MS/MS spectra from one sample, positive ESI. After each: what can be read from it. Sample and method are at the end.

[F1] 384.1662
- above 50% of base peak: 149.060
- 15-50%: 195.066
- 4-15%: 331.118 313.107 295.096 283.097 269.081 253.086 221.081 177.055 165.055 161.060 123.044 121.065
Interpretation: C18H26NO8+; most likely C18H22O8 as [M+NH4]+. No structure assigned. (p = 0.98). RT 136 s.
Annotated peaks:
121.065: C8H9O+
123.044: C7H7O2+
149.060: C9H9O2+
161.060: C10H9O2+
165.055: C9H9O3+
177.055: C10H9O3+
195.066: C10H11O4+ loss of C8H15NO4
221.081: C12H13O4+ loss of C6H13NO4
253.086: C16H13O3+ loss of C2H13NO5
269.081: C16H13O4+ loss of C2H13NO4
283.097: C17H15O4+ loss of CH11NO4
295.096: C18H15O4+ loss of H11NO4
313.107: C18H17O5+ loss of H9NO3
331.118: C18H19O6+ loss of 2 H2O + NH3

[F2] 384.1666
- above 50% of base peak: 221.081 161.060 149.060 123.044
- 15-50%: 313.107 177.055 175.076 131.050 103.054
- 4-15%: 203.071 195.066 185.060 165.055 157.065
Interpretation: C18H26NO8+; most likely C18H22O8 as [M+NH4]+. No structure assigned. (p = 0.99). RT 177 s.
Annotated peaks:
103.054: C8H7+
123.044: C7H7O2+
131.050: C9H7O+
149.060: C9H9O2+
157.065: C11H9O+
161.060: C10H9O2+
165.055: C9H9O3+
175.076: C11H11O2+
177.055: C10H9O3+
185.060: C12H9O2+ loss of C6H17NO6
195.066: C10H11O4+ loss of C8H15NO4
203.071: C12H11O3+ loss of C6H15NO5
221.081: C12H13O4+ loss of C6H13NO4
313.107: C18H17O5+ loss of H9NO3

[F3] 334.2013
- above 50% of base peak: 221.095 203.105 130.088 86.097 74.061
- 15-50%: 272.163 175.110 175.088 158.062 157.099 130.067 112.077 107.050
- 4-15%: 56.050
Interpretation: C14H28N3O6+; most likely C14H27N3O6 as [M+H]+. No structure assigned. (p = 0.99). RT 203 s.
Annotated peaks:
56.050: C3H6N+
74.061: C3H8NO+
86.097: C5H12N+
107.050: C7H7O+
112.077: C6H10NO+
130.088: C6H12NO2+
175.088: C10H11N2O+ loss of C4H17NO5

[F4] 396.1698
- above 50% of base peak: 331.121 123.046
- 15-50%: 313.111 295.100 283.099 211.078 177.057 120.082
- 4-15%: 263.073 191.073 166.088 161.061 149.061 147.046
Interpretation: Ion formula C19H26NO8+; adduct and structure open. (p = 1.00). RT 209 s.
Annotated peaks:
123.046: C7H7O2+
283.099: C17H15O4+ loss of C2H11NO4
331.121: C18H19O6+ loss of CH7NO2

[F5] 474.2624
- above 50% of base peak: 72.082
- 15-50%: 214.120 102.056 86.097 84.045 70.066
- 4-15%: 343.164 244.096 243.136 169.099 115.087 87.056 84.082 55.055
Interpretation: C20H36N5O8+; most likely C20H35N5O8 as [M+H]+. No structure assigned. (p = 0.95). RT 216 s.
Annotated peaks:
55.055: C4H7+
70.066: C4H8N+
72.082: C4H10N+
84.045: C4H6NO+
84.082: C5H10N+
86.097: C5H12N+
87.056: C3H7N2O+
102.056: C4H8NO2+
115.087: C5H11N2O+
244.096: C14H14NO3+

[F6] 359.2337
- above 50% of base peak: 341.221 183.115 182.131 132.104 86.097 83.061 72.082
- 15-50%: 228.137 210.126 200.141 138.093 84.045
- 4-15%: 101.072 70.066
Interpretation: C16H31N4O5+; most likely C16H30N4O5 as [M+H]+. No structure assigned. (p = 0.98). RT 222 s.
Possible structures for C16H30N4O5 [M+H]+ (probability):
0.16 Gln-Val-Leu, CC(C)CC(NC(=O)C(NC(=O)C(N)CCC(N)=O)C(C)C)C(=O)O
0.84 none of these
Annotated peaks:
70.066: C4H8N+
72.082: C4H10N+
83.061: C4H7N2+
84.045: C4H6NO+
86.097: C5H12N+
101.072: C4H9N2O+
138.093: C8H12NO+
341.221: C16H29N4O4+ loss of H2O

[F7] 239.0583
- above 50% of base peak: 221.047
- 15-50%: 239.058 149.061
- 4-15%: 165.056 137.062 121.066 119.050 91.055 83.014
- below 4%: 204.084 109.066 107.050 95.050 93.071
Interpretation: Level 4: C11H11ClN2O2 | [M+H]+. RT 228 s.
Annotated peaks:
83.014: C4H3O2+ loss of C7H9ClN2
91.055: C7H7+ loss of C4H5ClN2O2
119.050: C8H7O+ loss of C3H5ClN2O
121.066: C8H9O+ loss of C3H3ClN2O
221.047: C11H10ClN2O+ loss of H2O
239.058: precursor

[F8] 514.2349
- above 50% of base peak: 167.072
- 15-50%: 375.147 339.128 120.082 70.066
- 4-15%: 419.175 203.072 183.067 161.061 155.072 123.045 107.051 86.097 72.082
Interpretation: Ion formula C24H36NO11+; adduct and structure open. (p = 0.98). RT 238 s.
Annotated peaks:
107.051: C7H7O+
123.045: C7H7O2+
155.072: C8H11O3+
203.072: C12H11O3+
339.128: C13H23O10+ loss of C11H13NO

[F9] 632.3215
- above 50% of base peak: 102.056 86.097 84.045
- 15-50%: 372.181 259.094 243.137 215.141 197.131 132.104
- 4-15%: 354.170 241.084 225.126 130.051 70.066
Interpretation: C27H46N5O12+; most likely C27H45N5O12 as [M+H]+. No structure assigned. (p = 0.95). RT 243 s.
Annotated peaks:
70.066: C4H8N+
84.045: C4H6NO+
86.097: C5H12N+
102.056: C4H8NO2+
130.051: C5H8NO3+
259.094: C10H15N2O6+

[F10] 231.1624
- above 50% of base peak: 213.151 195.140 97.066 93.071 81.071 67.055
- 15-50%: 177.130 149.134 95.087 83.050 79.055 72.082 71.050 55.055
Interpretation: Ion formula C13H19N4+; adduct and structure open. May be an in-source fragment. (p = 0.94). RT 251 s.
Annotated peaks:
55.055: C4H7+ loss of C9H12N4
67.055: C5H7+ loss of C8H12N4
72.082: C4H10N+ loss of C9H9N3
79.055: C6H7+ loss of C7H12N4
81.071: C6H9+ loss of C7H10N4
93.071: C7H9+ loss of C6H10N4
95.087: C7H11+ loss of C6H8N4
149.134: C11H17+ loss of C2H2N4

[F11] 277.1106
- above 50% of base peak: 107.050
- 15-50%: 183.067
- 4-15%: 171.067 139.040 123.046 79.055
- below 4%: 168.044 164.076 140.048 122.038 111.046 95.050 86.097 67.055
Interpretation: C15H17O5+; most likely C15H16O5 as [M+H]+. No structure assigned. Class: Benzene and substituted derivatives. (p = 0.99). RT 251 s.
Possible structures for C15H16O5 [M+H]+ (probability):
0.07 COc1cc(O)c(Cc2ccccc2O)c(OC)c1O (in silico)
0.03 COc1cc(Cc2ccccc2O)c(O)c(OC)c1O (in silico)
0.90 none of these
Annotated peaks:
79.055: C6H7+ loss of C9H10O5
107.050: C7H7O+ loss of C8H10O4
123.046: C7H7O2+ loss of C8H10O3
139.040: C7H7O3+ loss of C8H10O2
171.067: C8H11O4+ loss of C7H6O

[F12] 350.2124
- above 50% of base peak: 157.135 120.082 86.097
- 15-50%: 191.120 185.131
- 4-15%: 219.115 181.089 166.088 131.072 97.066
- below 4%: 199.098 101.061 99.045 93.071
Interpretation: Unknown. RT 261 s.

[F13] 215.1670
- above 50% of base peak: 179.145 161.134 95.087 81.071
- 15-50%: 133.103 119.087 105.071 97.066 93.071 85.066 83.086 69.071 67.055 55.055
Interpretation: Ion formula C12H23O3+; adduct and structure open. (p = 1.00). RT 281 s.
Annotated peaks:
55.055: C4H7+ loss of C8H16O3
67.055: C5H7+ loss of C7H16O3
69.071: C5H9+ loss of C7H14O3
81.071: C6H9+ loss of C6H14O3
83.086: C6H11+ loss of C6H12O3
85.066: C5H9O+ loss of C7H14O2
93.071: C7H9+ loss of C5H14O3
95.087: C7H11+ loss of C5H12O3
97.066: C6H9O+ loss of C6H14O2
105.071: C8H9+ loss of C4H14O3
119.087: C9H11+ loss of C3H12O3
133.103: C10H13+ loss of C2H10O3

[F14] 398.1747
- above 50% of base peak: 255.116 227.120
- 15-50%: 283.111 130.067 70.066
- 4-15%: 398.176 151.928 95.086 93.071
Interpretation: C21H24N3O5+; most likely C21H23N3O5 as [M+H]+. No structure assigned. Class: Carboxylic acids and derivatives. (p = 0.92). RT 291 s.
Annotated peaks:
70.066: C4H8N+
93.071: C7H9+
95.086: C7H11+
130.067: C9H8N+
227.120: C14H15N2O+ loss of C7H9NO4
255.116: C20H15+ loss of CH9N3O5
398.176: precursor

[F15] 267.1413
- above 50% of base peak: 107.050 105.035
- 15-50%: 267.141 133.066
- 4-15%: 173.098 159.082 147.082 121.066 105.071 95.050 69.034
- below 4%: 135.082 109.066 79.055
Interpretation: Ion formula C18H19O2+; adduct and structure open. (p = 1.00). RT 295 s.
Annotated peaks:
69.034: C4H5O+ loss of C14H14O
95.050: C6H7O+ loss of C12H12O
105.035: C7H5O+ loss of C11H14O
105.071: C8H9+ loss of C10H10O2
107.050: C7H7O+ loss of C11H12O
121.066: C8H9O+ loss of C10H10O
133.066: C9H9O+ loss of C9H10O
267.141: precursor

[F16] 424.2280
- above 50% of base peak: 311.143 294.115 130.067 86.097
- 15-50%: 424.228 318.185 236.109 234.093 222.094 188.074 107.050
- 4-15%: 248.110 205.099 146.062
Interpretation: C24H30N3O4+; most likely C24H29N3O4 as [M+H]+. No structure assigned. Class: Carboxylic acids and derivatives. (p = 0.96). RT 295 s.
Annotated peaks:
86.097: C5H12N+
107.050: C7H7O+
130.067: C9H8N+
234.093: C16H12NO+ loss of C8H18N2O3
236.109: C16H14NO+ loss of C8H16N2O3
311.143: C23H19O+ loss of CH11N3O3
318.185: C22H24NO+ loss of C2H6N2O3
424.228: precursor

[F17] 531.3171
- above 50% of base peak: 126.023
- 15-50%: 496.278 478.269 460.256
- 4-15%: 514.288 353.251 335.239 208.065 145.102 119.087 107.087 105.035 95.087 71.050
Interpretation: C26H47N2O7S+; most likely C26H43NO7S as [M+NH4]+. No structure assigned. Class: Steroids and steroid derivatives. (p = 0.94). RT 316 s.
Possible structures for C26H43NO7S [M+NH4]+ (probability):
0.17 7-oxo-taurodeoxycholate, CC(CCC(=O)NCCS(=O)(=O)O)C1CCC2C3C(=O)CC4CC(O)CCC4(C)C3CC(O)C12C
0.09 CC(CCC(=O)NCCS(=O)(=O)O)C1CCC2C3C(=O)C(O)C4CC(O)CCC4(C)C3CCC12C (in silico)
0.74 none of these
Annotated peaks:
71.050: C4H7O+
95.087: C7H11+
105.035: C7H5O+
107.087: C8H11+
119.087: C9H11+
126.023: C2H8NO3S+
145.102: C11H13+
208.065: C7H14NO4S+
460.256: C26H38NO4S+ loss of H9NO3
514.288: C26H44NO7S+ loss of NH3

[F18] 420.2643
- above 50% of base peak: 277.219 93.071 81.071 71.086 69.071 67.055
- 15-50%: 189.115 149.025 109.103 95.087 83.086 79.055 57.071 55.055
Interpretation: Ion formula C20H38NO8+; adduct and structure open. (p = 0.91). RT 331 s.
Annotated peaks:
55.055: C4H7+
57.071: C4H9+
67.055: C5H7+
69.071: C5H9+
71.086: C5H11+
79.055: C6H7+
81.071: C6H9+
83.086: C6H11+
93.071: C7H9+
95.087: C7H11+
109.103: C8H13+

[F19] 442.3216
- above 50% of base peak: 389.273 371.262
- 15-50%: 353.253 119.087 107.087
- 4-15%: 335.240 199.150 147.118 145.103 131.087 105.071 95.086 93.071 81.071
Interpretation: C24H44NO6+; most likely C24H40O6 as [M+NH4]+. No structure assigned. Class: Steroids and steroid derivatives. (p = 0.92). RT 332 s.
Possible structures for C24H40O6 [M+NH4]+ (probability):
0.05 1b,3a,7b-Trihydroxy-5b-cholanoic acid, CC12CCC3C(C(O)CC4CC(O)CC(O)C43C)C1CCC2C(O)CCCC(=O)O
0.04 CC(CC(O)C(=O)O)C1CC(O)C2C3C(O)CC4CC(O)CCC4(C)C3CCC12C
0.03 CC(C(O)CC(=O)O)C1CCC2C3C(O)CC4CC(O)CCC4(C)C3CC(O)C12C
0.88 none of these
Annotated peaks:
81.071: C6H9+
93.071: C7H9+
95.086: C7H11+
105.071: C8H9+
107.087: C8H11+
119.087: C9H11+
131.087: C10H11+
147.118: C11H15+
371.262: C24H35O3+ loss of H9NO3

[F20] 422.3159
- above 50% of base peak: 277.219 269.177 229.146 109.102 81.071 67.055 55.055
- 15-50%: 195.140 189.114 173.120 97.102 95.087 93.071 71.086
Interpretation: Ion formula C21H44NO7+; adduct and structure open. Class: Fatty Acyls. (p = 0.97). RT 332 s.
Annotated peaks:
55.055: C4H7+
67.055: C5H7+
71.086: C5H11+
81.071: C6H9+
93.071: C7H9+
95.087: C7H11+
97.102: C7H13+
109.102: C8H13+
195.140: C12H19O2+
277.219: C18H29O2+ loss of C3H15NO5

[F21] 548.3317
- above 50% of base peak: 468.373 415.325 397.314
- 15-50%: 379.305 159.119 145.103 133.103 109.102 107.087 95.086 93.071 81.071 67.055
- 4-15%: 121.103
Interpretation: Ion formula C27H50NO8S+; adduct and structure open. Class: Steroids and steroid derivatives. (p = 1.00). RT 342 s.
Annotated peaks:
67.055: C5H7+
81.071: C6H9+
93.071: C7H9+
95.086: C7H11+
107.087: C8H11+
109.102: C8H13+
121.103: C9H13+
397.314: C24H45O2S+ loss of C3H5NO6
415.325: C24H47O3S+ loss of C3H3NO5
468.373: C27H50NO5+ loss of SO3

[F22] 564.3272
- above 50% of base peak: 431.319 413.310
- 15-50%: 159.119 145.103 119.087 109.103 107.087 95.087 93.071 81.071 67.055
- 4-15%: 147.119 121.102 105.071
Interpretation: C27H50NO9S+; most likely C27H46O9S as [M+NH4]+. No structure assigned. Class: Steroids and steroid derivatives. (p = 0.97). RT 347 s.
Annotated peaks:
67.055: C5H7+
81.071: C6H9+
93.071: C7H9+
95.087: C7H11+
105.071: C8H9+
107.087: C8H11+
109.103: C8H13+
119.087: C9H11+
121.102: C9H13+
413.310: C24H45O3S+ loss of C3H5NO6
431.319: C24H47O4S+ loss of C3H3NO5

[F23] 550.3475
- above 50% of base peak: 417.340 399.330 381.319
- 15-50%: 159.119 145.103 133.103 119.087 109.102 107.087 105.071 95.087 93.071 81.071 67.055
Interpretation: 5b-Cyprinol sulfate, CC(CCCC(CO)COS(=O)(=O)O)C1CCC2C3C(O)CC4CC(O)CCC4(C)C3CC(O)C12C or a close isomer (C27H48O8S, [M+NH4]+). Class: Steroids and steroid derivatives. (p = 0.91). RT 349 s.
Possible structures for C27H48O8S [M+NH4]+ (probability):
0.36 5b-Cyprinol sulfate, CC(CCCC(CO)COS(=O)(=O)O)C1CCC2C3C(O)CC4CC(O)CCC4(C)C3CC(O)C12C
0.08 CC(CCCC(C)(O)COS(=O)(=O)O)C1CCC2C3C(O)CC4CC(O)CCC4(C)C3CC(O)C12C
0.04 CC(COS(=O)(=O)O)C(O)CCC(C)C1CCC2C3C(O)CC4CC(O)CCC4(C)C3CC(O)C12C
0.52 none of these
Annotated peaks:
67.055: C5H7+
81.071: C6H9+
93.071: C7H9+
95.087: C7H11+
105.071: C8H9+
107.087: C8H11+
109.102: C8H13+
133.103: C10H13+
381.319: C24H45OS+ loss of C3H7NO7
399.330: C24H47O2S+ loss of C3H5NO6
417.340: C24H49O3S+ loss of C3H3NO5

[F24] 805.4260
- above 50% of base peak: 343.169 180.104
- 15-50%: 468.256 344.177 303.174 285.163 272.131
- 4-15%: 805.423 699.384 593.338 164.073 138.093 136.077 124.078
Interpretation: Unknown. RT 356 s.

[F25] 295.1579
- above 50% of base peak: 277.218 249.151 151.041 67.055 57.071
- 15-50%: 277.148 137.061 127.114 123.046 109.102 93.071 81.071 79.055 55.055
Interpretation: C16H23O5+; most likely C16H22O5 as [M+H]+. No structure assigned. (p = 0.95). RT 369 s.
Possible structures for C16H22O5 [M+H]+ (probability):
0.47 Cytosporone A, CCCCCCCC(=O)c1c(O)cc(O)cc1CC(=O)O
0.53 none of these
Annotated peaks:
55.055: C4H7+
57.071: C4H9+
67.055: C5H7+
79.055: C6H7+
81.071: C6H9+
93.071: C7H9+
109.102: C8H13+ loss of C8H10O5
249.151: C15H21O3+ loss of CH2O2

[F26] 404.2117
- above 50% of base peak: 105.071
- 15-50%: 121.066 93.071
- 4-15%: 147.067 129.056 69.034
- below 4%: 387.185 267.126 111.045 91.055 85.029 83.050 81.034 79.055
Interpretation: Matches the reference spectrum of Prazobind. Formula C23H27N5O3, ion [M+H-H2O]+, structure COc1cc2nc(N3CCN(C(=O)C4=CC5C=CC4CC5)CC3)nc(N)c2cc1OC. Isomers are not excluded. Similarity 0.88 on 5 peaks. RT 379 s.
Annotated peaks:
69.034: C4H5O+
93.071: C7H9+
105.071: C8H9+ (*C1=CC2C=CC1CC2)
121.066: C8H9O+
147.067: C7H7N4+

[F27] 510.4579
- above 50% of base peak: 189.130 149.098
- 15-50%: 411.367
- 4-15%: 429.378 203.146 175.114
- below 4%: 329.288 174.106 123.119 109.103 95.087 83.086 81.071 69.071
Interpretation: Unassigned. RT 442 s.

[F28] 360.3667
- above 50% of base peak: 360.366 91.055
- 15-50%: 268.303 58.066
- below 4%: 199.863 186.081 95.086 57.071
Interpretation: Cetalkonium, CCCCCCCCCCCCCCCC[N+](C)(C)Cc1ccccc1 or a close isomer (C25H46N, [M]+). Class: Benzene and substituted derivatives. (p = 0.97). RT 450 s.
Possible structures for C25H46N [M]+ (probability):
0.97 Cetalkonium, CCCCCCCCCCCCCCCC[N+](C)(C)Cc1ccccc1
0.03 none of these
Annotated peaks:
58.066: C3H8N+
91.055: C7H7+
360.366: precursor

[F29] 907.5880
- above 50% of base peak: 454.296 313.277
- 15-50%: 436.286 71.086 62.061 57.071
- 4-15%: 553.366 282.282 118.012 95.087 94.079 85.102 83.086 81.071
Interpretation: Ion formula C42H89N2O14P2+; adduct and structure open. Class: Glycerophospholipids. (p = 0.99). RT 461 s.
Annotated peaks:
57.071: C4H9+
62.061: C2H8NO+
71.086: C5H11+
81.071: C6H9+
83.086: C6H11+
85.102: C6H13+
95.087: C7H11+
118.012: C3H4NO4+
282.282: C18H36NO+

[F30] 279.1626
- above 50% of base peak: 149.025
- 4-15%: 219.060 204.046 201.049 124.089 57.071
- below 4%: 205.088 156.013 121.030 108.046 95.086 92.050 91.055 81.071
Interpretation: Unassigned. RT 467 s.

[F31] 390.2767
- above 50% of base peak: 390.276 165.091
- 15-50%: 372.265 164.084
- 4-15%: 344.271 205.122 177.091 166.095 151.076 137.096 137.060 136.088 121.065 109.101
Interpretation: Formula C22H35N3O3 ([M+H]+), rings plus double bonds: 7. No structure assigned. RT 481 s.
Annotated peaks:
109.101: C8H13+
121.065: C8H9O+
137.060: C8H9O2+
137.096: C9H13O+
151.076: C9H11O2+
165.091: C10H13O2+
177.091: C11H13O2+
205.122: C13H17O2+ loss of C9H19N3O
344.271: C21H34N3O+ loss of CH2O2
372.265: C22H34N3O2+ loss of H2O
390.276: precursor

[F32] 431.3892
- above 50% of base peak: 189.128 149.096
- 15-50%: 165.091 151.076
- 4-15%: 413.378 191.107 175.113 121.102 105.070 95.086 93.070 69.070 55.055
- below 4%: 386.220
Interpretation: Ion formula C29H51O2+; adduct and structure open. Class: Prenol lipids. (p = 1.00). RT 517 s.
Annotated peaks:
55.055: C4H7+
69.070: C5H9+
93.070: C7H9+
95.086: C7H11+
105.070: C8H9+
121.102: C9H13+
149.096: C10H13O+
151.076: C9H11O2+
165.091: C10H13O2+
175.113: C12H15O+
189.128: C13H17O+
191.107: C12H15O2+
413.378: C29H49O+ loss of H2O

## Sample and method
Source: Mus musculus
Acquired on: Q Exactive
Data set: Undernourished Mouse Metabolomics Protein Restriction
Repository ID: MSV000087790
